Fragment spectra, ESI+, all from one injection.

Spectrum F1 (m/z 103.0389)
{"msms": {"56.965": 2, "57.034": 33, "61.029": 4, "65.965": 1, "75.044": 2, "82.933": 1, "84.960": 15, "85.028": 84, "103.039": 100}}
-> Likely formula C4H6O3 ([M+H]+, ion C4H7O3+). tR 2.3 min.
Possible structures for C4H6O3 [M+H]+ (probability): Acetoacetic acid, CC(=O)CC(=O)O: 0.09; O=C1CC(O)CO1: 0.06; 3,4-dihydroxybut-3-en-2-one, CC(=O)C(O)=CO: 0.05; not listed: 0.80

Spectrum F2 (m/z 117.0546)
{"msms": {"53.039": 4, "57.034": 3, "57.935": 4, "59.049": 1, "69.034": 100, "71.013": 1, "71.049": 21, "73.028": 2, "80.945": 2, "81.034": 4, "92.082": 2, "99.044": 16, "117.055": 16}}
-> The ion is C5H9O3+. tR 2.3 min.

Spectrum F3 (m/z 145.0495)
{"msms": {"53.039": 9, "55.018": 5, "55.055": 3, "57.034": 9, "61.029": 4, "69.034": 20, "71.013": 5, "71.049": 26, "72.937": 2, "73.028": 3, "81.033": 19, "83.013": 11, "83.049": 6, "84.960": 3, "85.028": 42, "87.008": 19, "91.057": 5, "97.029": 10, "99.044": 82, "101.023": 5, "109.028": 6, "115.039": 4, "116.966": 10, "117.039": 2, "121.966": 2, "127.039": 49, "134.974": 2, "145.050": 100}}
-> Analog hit: Monomethyl glutaric acid | COC(=O)CCCC(=O)O | [M+H-H2O]+ | delta +15.9949 | +O. Ion formula C6H9O4+. Most simply an extra oxygen (hydroxylated or oxidized form), position undetermined. Treat the relationship as a lead only. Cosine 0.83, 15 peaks. tR 2.4 min.

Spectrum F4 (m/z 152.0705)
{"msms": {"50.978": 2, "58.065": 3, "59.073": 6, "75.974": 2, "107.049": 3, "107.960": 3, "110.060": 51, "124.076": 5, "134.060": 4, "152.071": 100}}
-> The ion is C8H10NO2+. tR 2.4 min.

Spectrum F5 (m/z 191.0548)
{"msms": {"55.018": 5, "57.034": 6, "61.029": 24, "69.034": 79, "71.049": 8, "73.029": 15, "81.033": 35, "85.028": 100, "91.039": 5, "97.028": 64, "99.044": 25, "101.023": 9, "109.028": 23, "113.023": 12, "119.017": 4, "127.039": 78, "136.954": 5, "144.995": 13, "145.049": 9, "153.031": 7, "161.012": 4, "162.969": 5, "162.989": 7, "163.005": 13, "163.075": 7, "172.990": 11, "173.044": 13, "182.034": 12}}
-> Level 3: related to the [M+H]+ ion of 1,6-anhydro-b-glucose, OC1C2COC(O2)C(O)C1O, with +CO (+27.9949 Da). Likely C7H10O6, observed as [M+H]+. The link is tentative. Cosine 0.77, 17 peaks. tR 2.4 min.

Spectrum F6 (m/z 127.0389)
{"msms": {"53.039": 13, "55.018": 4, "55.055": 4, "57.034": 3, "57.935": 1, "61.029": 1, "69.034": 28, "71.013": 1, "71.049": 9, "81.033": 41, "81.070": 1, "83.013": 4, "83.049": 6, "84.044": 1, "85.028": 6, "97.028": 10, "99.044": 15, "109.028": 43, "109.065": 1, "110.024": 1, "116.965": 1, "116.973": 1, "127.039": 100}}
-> Level 3: related to the [M+H-H2O]+ ion of Monomethyl glutaric acid, COC(=O)CCCC(=O)O, with -H2 (-2.0157 Da). That gives C6H7O3+. Treat the relationship as a lead only. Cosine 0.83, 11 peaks. May be an in-source fragment of F3. tR 2.4 min.

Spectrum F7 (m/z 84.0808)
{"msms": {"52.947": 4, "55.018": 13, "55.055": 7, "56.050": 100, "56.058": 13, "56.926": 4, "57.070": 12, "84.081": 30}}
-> The ion is C5H10N+. tR 2.4 min.
Possible structures (probability): Prolinol, OCC1CCCN1 as [M+H-H2O]+: 0.26; piperidin-3-ol, OC1CCCNC1 as [M+H-H2O]+: 0.10; Tetrahydropyridine, C1=CNCCC1 as [M+H]+: 0.05; not listed: 0.59

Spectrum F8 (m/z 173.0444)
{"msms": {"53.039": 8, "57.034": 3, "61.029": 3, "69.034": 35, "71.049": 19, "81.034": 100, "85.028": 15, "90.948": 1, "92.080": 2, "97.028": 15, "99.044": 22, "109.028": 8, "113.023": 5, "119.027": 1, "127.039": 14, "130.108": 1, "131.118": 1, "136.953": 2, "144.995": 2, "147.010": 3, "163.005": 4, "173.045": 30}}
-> The ion is C7H9O5+. tR 2.4 min.

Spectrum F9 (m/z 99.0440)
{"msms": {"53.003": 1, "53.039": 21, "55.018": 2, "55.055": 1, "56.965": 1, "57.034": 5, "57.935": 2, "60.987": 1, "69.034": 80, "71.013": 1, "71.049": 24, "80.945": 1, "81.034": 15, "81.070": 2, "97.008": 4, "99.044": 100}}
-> The ion is C5H7O2+. tR 2.5 min.

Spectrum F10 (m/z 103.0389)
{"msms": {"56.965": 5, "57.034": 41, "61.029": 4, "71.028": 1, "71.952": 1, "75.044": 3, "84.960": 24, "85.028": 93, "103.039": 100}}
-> Likely formula C4H6O3 ([M+H]+, ion C4H7O3+). tR 2.5 min.
Possible structures for C4H6O3 [M+H]+ (probability): Acetoacetic acid, CC(=O)CC(=O)O: 0.09; O=C1CC(O)CO1: 0.06; 3,4-dihydroxybut-3-en-2-one, CC(=O)C(O)=CO: 0.05; not listed: 0.80

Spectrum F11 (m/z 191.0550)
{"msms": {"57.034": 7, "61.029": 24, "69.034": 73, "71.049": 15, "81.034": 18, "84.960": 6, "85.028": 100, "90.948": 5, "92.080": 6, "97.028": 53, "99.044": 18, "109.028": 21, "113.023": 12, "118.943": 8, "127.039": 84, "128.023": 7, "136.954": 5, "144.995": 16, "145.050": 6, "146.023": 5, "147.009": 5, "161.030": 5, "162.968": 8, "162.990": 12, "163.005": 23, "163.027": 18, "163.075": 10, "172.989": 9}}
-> The ion is C7H11O6+. tR 2.5 min.
Possible structures for C7H12O7 [M+H-H2O]+ (probability): [(2R,3S,4S,5R)-3,4,5,6-tetrahydroxyoxan-2-yl]methyl formate, O=COCC1OC(O)C(O)C(O)C1O: 0.06; [(2R,3R,4S,5R)-2,3,4,5-tetrahydroxy-6-oxohexyl] formate, O=COCC(O)C(O)C(O)C(O)C=O: 0.05; not listed: 0.89

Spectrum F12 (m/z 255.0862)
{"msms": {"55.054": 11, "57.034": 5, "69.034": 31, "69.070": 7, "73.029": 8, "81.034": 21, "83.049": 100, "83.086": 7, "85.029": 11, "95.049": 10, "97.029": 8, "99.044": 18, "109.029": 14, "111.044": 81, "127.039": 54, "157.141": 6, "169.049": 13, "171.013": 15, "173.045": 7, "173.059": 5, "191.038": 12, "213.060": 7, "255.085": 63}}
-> The ion is C12H15O6+. tR 2.5 min.

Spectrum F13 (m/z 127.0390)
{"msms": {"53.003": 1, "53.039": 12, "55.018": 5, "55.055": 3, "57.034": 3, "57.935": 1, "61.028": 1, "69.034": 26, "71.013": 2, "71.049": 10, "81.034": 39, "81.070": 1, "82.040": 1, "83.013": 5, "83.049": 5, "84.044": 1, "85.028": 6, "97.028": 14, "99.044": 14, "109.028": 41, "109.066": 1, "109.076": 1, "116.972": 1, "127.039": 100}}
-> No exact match. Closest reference: Monomethyl glutaric acid, COC(=O)CCCC(=O)O ([M+H-H2O]+ 129.0546), shifted by -2.0157 (-H2). That gives C6H7O3+. The formula is firmer than the structure. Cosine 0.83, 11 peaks. Possibly an in-source product of F11. tR 2.5 min.

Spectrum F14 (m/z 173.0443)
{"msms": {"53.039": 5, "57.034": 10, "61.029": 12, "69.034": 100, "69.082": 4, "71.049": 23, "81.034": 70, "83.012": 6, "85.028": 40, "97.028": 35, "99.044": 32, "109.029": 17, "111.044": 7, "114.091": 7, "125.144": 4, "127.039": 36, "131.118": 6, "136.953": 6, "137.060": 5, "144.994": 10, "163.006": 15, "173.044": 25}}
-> The ion is C7H9O5+. tR 2.6 min.

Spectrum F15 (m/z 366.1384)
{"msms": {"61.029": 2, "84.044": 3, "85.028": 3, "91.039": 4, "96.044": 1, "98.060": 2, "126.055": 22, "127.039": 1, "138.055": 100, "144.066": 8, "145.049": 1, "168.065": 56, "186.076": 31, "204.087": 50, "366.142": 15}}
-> The ion is C14H24NO10+. Likely class: Organooxygen compounds. tR 2.6 min.

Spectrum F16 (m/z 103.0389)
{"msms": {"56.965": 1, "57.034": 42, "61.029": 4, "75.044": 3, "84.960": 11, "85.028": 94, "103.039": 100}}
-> Best ion formula, uncertain: C4H7O3+. tR 2.6 min.

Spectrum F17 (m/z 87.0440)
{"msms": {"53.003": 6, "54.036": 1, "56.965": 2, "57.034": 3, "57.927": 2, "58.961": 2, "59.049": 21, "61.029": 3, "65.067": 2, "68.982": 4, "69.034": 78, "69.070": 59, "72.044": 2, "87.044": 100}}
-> Likely formula C4H6O2 ([M+H]+, ion C4H7O2+). tR 2.6 min.
Possible structures for C4H6O2 [M+H]+ (probability): 1,4-Butynediol, OCC#CCO: 0.05; O=C1CCOC1: 0.03; CC(=O)C(C)=O: 0.03; not listed: 0.89

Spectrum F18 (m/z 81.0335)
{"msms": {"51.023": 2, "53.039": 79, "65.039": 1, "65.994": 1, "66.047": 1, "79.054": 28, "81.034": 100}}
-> The ion is C5H5O+. tR 2.6 min.

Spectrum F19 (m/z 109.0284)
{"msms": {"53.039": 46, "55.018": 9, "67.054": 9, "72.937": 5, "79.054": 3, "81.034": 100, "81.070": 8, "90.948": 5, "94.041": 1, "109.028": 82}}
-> The ion is C6H5O2+. tR 2.6 min.
Possible structures (probability): 1,4-benzoquinone, O=C1C=CC(=O)C=C1 as [M+H]+: 0.27; 5-Hydroxymethyl-2-furancarboxaldehyde, O=Cc1ccc(CO)o1 as [M+H-H2O]+: 0.10; 1,2-Benzoquinone, O=C1C=CC=CC1=O as [M+H]+: 0.06; not listed: 0.57

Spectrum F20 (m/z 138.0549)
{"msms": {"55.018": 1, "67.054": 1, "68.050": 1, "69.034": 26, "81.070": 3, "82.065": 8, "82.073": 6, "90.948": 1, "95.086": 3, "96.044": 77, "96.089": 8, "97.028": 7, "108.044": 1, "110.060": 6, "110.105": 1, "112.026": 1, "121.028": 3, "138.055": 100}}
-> The ion is C7H8NO2+. tR 2.6 min.

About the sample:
Organism: Homo sapiens
Preparation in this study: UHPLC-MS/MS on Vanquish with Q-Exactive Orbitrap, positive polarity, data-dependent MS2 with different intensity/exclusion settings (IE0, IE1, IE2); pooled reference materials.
Material: breast milk
Method: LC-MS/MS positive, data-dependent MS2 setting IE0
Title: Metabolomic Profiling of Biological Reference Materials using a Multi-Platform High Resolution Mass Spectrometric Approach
